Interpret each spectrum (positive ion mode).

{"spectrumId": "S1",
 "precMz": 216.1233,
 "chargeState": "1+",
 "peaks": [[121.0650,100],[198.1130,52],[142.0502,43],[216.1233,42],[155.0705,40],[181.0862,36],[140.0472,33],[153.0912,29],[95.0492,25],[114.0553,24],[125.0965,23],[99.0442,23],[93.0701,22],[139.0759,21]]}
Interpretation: Assigned ions: 198.1130 C10H16NO3+, 142.0502 C6H8NO3+, 121.0650 C8H9O+. The ion is C10H18NO4+. Retention 61 s.

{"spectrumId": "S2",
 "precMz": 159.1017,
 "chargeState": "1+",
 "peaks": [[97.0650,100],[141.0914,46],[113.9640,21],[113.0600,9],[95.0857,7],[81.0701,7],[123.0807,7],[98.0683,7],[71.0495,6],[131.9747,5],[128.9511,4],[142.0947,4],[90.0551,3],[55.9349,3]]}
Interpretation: Peaks explained: 141.0914 C8H13O2+, 113.0600 C6H9O2+, 97.0650 C6H9O+, 95.0857 C7H11+. Likely formula C8H14O3 ([M+H]+, ion C8H15O3+). Retention 44 s.

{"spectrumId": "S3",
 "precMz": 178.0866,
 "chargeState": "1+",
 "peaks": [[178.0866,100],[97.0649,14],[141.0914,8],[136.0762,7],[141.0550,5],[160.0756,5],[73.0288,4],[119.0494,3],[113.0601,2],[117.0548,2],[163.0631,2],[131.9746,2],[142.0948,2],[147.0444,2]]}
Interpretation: The ion is C10H12NO2+. Retention 49 s.

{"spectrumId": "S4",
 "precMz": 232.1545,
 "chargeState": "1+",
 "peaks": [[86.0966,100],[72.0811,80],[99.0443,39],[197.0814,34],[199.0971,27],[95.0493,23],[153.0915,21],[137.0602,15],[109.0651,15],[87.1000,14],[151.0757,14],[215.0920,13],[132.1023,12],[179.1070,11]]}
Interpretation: Peaks explained: 153.0915 C9H13O2+, 137.0602 C8H9O2+, 99.0443 C5H7O2+, 95.0493 C6H7O+. The ion is C11H22NO4+. Retention 61 s.

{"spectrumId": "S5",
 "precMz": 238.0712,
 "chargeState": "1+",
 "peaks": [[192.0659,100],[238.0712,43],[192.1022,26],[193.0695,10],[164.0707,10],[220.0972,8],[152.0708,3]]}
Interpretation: Likely formula C11H11NO5 ([M+H]+, ion C11H12NO5+). Retention 48 s.

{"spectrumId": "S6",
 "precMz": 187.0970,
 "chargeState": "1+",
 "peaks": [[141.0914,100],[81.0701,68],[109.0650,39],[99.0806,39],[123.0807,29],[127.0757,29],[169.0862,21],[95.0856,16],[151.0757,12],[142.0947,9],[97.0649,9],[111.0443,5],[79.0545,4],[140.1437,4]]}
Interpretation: Peaks explained: 141.0914 C8H13O2+, 109.0650 C7H9O+, 81.0701 C6H9+. Likely formula C9H14O4 ([M+H]+, ion C9H15O4+). Retention 53 s.

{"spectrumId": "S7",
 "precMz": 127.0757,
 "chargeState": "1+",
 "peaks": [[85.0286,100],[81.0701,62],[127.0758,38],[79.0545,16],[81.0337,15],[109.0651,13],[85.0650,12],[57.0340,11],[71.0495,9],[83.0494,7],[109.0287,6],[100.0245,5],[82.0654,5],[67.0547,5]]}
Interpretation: Fragment formulas: 85.0286 C4H5O2+, 81.0701 C6H9+, 79.0545 C6H7+. The ion is C7H11O2+. Retention 39 s.

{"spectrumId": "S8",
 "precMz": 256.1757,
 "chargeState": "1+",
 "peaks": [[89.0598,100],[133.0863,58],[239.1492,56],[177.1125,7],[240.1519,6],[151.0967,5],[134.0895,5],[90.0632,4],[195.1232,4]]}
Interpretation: Peaks explained: 239.1492 C10H23O6+, 177.1125 C8H17O4+, 151.0967 C6H15O4+, 133.0863 C6H13O3+, 89.0598 C4H9O2+. pentaethylene glycol, OCCOCCOCCOCCOCCO; C10H22O6, [M+NH4]+. No standard was run. Class: Organooxygen compounds. Retention 61 s.
Chance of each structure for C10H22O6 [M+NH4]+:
0.91 pentaethylene glycol, OCCOCCOCCOCCOCCO
0.09 something else

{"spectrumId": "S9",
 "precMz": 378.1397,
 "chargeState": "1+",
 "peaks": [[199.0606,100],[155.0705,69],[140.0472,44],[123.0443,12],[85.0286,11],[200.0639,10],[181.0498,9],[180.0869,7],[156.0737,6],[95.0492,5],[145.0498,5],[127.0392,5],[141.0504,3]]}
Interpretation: Main product ions: 199.0606 C9H11O5+, 155.0705 C8H11O3+, 123.0443 C7H7O2+. Glucosyringic acid, COc1cc(C(=O)O)cc(OC)c1OC1OC(CO)C(O)C(O)C1O or a close isomer (C15H20O10, [M+NH4]+). Class: Tannins. Retention 62 s.
Chance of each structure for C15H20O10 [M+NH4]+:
0.40 Glucosyringic acid, COc1cc(C(=O)O)cc(OC)c1OC1OC(CO)C(O)C(O)C1O
0.12 Benzoic acid + 1O, 2MeO, O-Hex, COc1cc(C(=O)OC2OC(CO)C(O)C(O)C2O)cc(OC)c1O
0.48 something else

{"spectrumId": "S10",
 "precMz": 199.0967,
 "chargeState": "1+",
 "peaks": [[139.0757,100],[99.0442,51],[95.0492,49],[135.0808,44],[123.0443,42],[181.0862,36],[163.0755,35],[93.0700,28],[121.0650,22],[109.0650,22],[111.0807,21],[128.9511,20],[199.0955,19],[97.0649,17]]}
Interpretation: Fragments: 139.0757 C8H11O2+, 99.0442 C5H7O2+. Likely formula C10H14O4 ([M+H]+, ion C10H15O4+). Retention 53 s.

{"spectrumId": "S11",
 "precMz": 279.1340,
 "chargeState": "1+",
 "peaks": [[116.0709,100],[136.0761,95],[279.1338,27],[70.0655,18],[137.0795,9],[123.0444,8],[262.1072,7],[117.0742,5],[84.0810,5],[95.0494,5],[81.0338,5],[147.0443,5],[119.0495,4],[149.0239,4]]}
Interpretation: Peaks explained: 136.0761 C8H10NO+, 116.0709 C5H10NO2+, 70.0655 C4H8N+. tyrosyl-proline, C14H18N2O4, [M+H]+, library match (level 2). SMILES NC(Cc1ccc(O)cc1)C(=O)N1CCCC1C(=O)O. (Organic acids and derivatives > Carboxylic acids and derivatives). Retention 44 s.

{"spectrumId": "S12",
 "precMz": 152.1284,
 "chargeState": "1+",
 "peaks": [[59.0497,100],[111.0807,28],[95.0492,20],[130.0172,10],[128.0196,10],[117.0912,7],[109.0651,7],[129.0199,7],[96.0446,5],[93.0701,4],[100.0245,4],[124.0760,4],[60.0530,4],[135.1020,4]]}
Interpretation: Main product ions: 117.0912 C6H13O2+, 59.0497 C3H7O+. Likely formula C6H14O3 ([M+NH4]+, ion C6H18NO3+). Class: Organooxygen compounds. Retention 42 s.
Chance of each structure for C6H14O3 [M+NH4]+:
0.11 poly(propylene glycol) macromolecule, CC(O)COC(C)CO
0.07 1,1'-oxydi-2-propanol, CC(O)COCC(C)O
0.82 something else

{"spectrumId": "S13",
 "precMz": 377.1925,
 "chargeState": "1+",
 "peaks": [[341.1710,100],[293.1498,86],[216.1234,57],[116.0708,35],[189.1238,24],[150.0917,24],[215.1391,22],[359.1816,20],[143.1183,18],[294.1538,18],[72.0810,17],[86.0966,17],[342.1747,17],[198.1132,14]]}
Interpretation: Assigned ions: 341.1710 C16H25N2O6+, 293.1498 C15H21N2O4+. Likely formula C16H28N2O8 ([M+H]+, ion C16H29N2O8+). Class: Carboxylic acids and derivatives. Retention 40 s.
Chance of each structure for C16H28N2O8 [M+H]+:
0.09 CC(C)C(NCC(=O)C(O)C(O)C(O)CO)C(=O)N1CCCC1C(=O)O (in silico)
0.05 CC(C)C(NCC1(O)OC(CO)C(O)C1O)C(=O)N1CCCC1C(=O)O (in silico)
0.86 something else

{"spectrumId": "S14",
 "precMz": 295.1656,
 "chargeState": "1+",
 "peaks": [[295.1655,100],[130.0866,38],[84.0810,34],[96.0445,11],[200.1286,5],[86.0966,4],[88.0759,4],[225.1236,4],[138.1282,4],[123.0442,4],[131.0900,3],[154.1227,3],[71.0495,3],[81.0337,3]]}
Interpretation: Fragments: 130.0866 C6H12NO2+, 84.0810 C5H10N+. The ion is C15H23N2O4+. Retention 44 s.

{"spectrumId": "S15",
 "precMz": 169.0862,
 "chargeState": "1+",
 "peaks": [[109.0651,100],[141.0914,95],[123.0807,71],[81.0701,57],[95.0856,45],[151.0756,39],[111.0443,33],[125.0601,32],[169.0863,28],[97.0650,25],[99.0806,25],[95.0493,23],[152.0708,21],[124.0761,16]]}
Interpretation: Main product ions: 141.0914 C8H13O2+, 123.0807 C8H11O+, 109.0651 C7H9O+, 81.0701 C6H9+. The ion is C9H13O3+. Retention 57 s.

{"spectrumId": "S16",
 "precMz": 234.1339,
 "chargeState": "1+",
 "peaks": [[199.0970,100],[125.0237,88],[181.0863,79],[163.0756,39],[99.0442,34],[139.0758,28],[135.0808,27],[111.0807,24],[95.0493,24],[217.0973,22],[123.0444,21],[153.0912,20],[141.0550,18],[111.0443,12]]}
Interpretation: Peaks explained: 199.0970 C10H15O4+, 181.0863 C10H13O3+, 163.0756 C10H11O2+, 139.0758 C8H11O2+, 125.0237 C6H5O3+, 99.0442 C5H7O2+. Likely formula C10H16O5 ([M+NH4]+, ion C10H20NO5+). Retention 48 s.

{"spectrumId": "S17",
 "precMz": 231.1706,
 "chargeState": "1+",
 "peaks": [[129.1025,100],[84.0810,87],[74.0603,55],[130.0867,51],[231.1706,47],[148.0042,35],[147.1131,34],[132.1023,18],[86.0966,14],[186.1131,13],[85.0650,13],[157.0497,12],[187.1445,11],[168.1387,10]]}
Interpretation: Fragments: 129.1025 C6H13N2O+, 84.0810 C5H10N+. Likely formula C11H22N2O3 ([M+H]+, ion C11H23N2O3+). Class: Carboxylic acids and derivatives. Retention 39 s.
Chance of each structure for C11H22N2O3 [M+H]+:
0.11 6-amino-2-(3-methylbutanoylamino)hexanoic acid, CC(C)CC(=O)NC(CCCCN)C(=O)O
0.89 something else

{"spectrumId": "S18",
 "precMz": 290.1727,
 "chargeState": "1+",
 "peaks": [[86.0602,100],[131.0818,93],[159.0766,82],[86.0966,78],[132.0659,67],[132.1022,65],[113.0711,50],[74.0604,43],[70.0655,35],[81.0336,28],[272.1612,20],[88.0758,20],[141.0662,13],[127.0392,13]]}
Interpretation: Main product ions: 159.0766 C6H11N2O3+, 131.0818 C5H11N2O2+, 86.0966 C5H12N+, 86.0602 C4H8NO+. Likely formula C12H23N3O5 ([M+H]+, ion C12H24N3O5+). Retention 48 s.
Chance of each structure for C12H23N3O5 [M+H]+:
0.14 Gly-Thr-Leu, CC(C)CC(NC(=O)C(NC(=O)CN)C(C)O)C(=O)O
0.03 Gly-Thr-Ile, CCC(C)C(NC(=O)C(NC(=O)CN)C(C)O)C(=O)O
0.83 something else

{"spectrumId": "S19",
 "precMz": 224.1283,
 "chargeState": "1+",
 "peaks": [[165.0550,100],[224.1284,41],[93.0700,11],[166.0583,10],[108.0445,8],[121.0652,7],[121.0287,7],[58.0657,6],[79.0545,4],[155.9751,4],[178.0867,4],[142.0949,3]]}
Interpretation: Peaks explained: 165.0550 C9H9O3+, 121.0652 C8H9O+, 108.0445 C6H6NO+, 93.0700 C7H9+. The ion is C12H18NO3+. Retention 44 s.
Chance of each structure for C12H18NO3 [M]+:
0.10 4-Hydroxybenzoylcholine, C[N+](C)(C)CCOC(=O)c1ccc(O)cc1
0.90 something else

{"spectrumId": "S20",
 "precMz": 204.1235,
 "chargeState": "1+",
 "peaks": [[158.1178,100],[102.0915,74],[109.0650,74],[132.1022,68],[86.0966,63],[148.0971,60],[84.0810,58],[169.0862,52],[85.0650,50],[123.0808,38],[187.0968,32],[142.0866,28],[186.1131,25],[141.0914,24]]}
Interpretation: Peaks explained: 158.1178 C8H16NO2+, 148.0971 C6H14NO3+, 132.1022 C6H14NO2+, 109.0650 C7H9O+, 102.0915 C5H12NO+, 86.0966 C5H12N+. The ion is C9H18NO4+. Retention 43 s.

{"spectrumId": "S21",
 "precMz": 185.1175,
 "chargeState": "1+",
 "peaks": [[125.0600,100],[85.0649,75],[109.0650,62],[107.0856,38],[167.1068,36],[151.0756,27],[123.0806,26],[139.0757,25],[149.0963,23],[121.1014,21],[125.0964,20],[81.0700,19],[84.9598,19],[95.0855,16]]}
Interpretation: Main product ions: 167.1068 C10H15O2+, 151.0756 C9H11O2+, 125.0600 C7H9O2+, 109.0650 C7H9O+, 107.0856 C8H11+, 85.0649 C5H9O+. The ion is C10H17O3+. Retention 67 s.

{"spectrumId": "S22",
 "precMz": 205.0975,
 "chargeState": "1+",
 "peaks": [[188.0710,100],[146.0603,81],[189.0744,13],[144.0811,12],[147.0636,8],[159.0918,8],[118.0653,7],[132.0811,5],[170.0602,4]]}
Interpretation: Assigned ions: 188.0710 C11H10NO2+, 159.0918 C10H11N2+, 146.0603 C9H8NO+, 144.0811 C10H10N+. Neutral formula C11H12N2O2 ([M+H]+); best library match Tryptophan, SMILES NC(Cc1c[nH]c2ccccc12)C(=O)O. Could also be O=C(O)CNCc1c[nH]c2ccccc12. Belongs to Organoheterocyclic compounds > Indoles and derivatives. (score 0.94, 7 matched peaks). Retention 66 s.

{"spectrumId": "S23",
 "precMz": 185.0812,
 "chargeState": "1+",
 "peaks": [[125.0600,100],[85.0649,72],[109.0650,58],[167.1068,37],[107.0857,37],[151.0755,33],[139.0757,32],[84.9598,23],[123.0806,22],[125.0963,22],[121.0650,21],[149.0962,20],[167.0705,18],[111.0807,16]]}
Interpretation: Fragments: 125.0600 C7H9O2+, 85.0649 C5H9O+. The ion is C9H13O4+. Retention 66 s.

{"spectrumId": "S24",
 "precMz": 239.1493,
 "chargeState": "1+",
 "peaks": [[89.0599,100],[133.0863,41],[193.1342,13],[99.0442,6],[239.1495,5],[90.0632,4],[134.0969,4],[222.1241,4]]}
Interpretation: Assigned ions: 133.0863 C6H13O3+, 89.0599 C4H9O2+. The ion is C10H23O6+. Possibly formed in the source. Retention 60 s.

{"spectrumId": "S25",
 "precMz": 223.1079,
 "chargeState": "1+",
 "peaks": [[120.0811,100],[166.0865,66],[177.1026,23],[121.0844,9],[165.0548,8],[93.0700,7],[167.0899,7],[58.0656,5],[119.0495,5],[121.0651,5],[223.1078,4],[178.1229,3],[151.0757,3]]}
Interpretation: Fragments: 177.1026 C10H13N2O+, 166.0865 C9H12NO2+, 120.0811 C8H10N+. C11H14N2O3, seen as [M+H]+. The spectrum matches Glycyl-L-phenylalanine, NCC(=O)NC(Cc1ccccc1)C(=O)O (MSI level 2). Retention 63 s.

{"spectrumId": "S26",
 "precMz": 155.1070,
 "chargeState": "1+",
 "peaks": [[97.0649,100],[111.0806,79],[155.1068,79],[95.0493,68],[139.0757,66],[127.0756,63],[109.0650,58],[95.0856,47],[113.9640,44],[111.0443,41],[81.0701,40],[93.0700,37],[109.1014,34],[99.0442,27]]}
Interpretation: Main product ions: 111.0806 C7H11O+, 97.0649 C6H9O+, 95.0493 C6H7O+. The ion is C9H15O2+. Retention 60 s.

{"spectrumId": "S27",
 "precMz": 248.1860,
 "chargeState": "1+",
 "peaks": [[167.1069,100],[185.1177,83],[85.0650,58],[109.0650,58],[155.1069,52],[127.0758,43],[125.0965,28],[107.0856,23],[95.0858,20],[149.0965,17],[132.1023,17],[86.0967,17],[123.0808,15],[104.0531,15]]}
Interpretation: Fragment formulas: 185.1177 C10H17O3+, 167.1069 C10H15O2+, 109.0650 C7H9O+, 85.0650 C5H9O+. Likely formula C12H22O4 ([M+NH4]+, ion C12H26NO4+). Retention 46 s.

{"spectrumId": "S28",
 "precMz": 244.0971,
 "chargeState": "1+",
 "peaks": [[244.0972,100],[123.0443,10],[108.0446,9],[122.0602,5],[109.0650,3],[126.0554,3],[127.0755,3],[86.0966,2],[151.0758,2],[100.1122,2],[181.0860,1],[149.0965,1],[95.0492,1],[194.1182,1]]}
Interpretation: Peaks explained: 123.0443 C7H7O2+, 122.0602 C7H8NO+, 108.0446 C6H6NO+. Tentative composition C14H14NO3+. Retention 50 s.
Chance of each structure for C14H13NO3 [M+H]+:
0.14 4-{(E)-[(2-methoxyphenyl)imino]methyl}benzene-1,3-diol, COc1ccccc1N=Cc1ccc(O)cc1O
0.06 N-[(3,4-dihydroxyphenyl)methyl]benzamide, O=C(NCc1ccc(O)c(O)c1)c1ccccc1
0.05 2-[(2-hydroxyphenyl)methylideneamino]-6-methoxyphenol, COc1cccc(N=Cc2ccccc2O)c1O
0.05 3-[(2-methoxyphenyl)iminomethyl]benzene-1,2-diol, COc1ccccc1N=Cc1cccc(O)c1O
0.70 something else

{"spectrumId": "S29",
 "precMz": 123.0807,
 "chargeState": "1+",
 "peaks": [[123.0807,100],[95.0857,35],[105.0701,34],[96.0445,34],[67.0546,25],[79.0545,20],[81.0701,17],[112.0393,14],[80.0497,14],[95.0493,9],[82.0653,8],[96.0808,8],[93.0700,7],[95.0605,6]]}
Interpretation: Assigned ions: 105.0701 C8H9+, 95.0857 C7H11+. The ion is C8H11O+. Retention 45 s.

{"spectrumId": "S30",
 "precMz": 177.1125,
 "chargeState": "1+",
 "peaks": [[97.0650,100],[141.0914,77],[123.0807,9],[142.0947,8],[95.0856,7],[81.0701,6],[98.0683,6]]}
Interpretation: Main product ions: 141.0914 C8H13O2+, 97.0650 C6H9O+. Likely formula C8H16O4 ([M+H]+, ion C8H17O4+). Retention 45 s.
Chance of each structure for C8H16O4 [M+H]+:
0.18 CC(O)C1(O)CCC(O)OC1C (in silico)
0.04 2,3-Dihydropyrenophorolic acid, CC(O)CCC(O)CCC(=O)O
0.78 something else

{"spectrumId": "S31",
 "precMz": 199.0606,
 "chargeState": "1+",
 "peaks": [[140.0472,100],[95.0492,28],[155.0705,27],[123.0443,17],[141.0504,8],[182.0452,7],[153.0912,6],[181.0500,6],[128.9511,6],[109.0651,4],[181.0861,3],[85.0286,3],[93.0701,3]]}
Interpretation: Losses: CO2 (carbon dioxide) to 155.0705. Tentative: Syringic acid (C9H10O5, [M+H]+), COc1cc(C(=O)O)cc(OC)c1O, or a close isomer. Retention 61 s.

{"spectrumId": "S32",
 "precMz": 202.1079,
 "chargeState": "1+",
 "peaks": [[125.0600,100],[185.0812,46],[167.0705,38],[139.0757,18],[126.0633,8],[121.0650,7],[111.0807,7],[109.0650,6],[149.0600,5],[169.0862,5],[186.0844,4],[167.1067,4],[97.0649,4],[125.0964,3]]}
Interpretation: Main product ions: 185.0812 C9H13O4+, 167.0705 C9H11O3+, 125.0600 C7H9O2+. The ion is C9H16NO4+. Retention 62 s.

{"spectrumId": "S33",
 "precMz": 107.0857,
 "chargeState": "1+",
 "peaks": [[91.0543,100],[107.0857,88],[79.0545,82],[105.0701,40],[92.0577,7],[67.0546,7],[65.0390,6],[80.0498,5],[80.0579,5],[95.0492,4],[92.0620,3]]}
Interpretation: Fragments: 91.0543 C7H7+, 79.0545 C6H7+, 67.0546 C5H7+, 65.0390 C5H5+. The ion is C8H11+. Retention 59 s.

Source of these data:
Species: Homo sapiens
Instrument: Q Exactive
Study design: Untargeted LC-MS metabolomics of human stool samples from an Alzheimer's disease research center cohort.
Material: stool
Title: U19 Stanford ADRC Samples
Keywords: metabolomics, stool samples
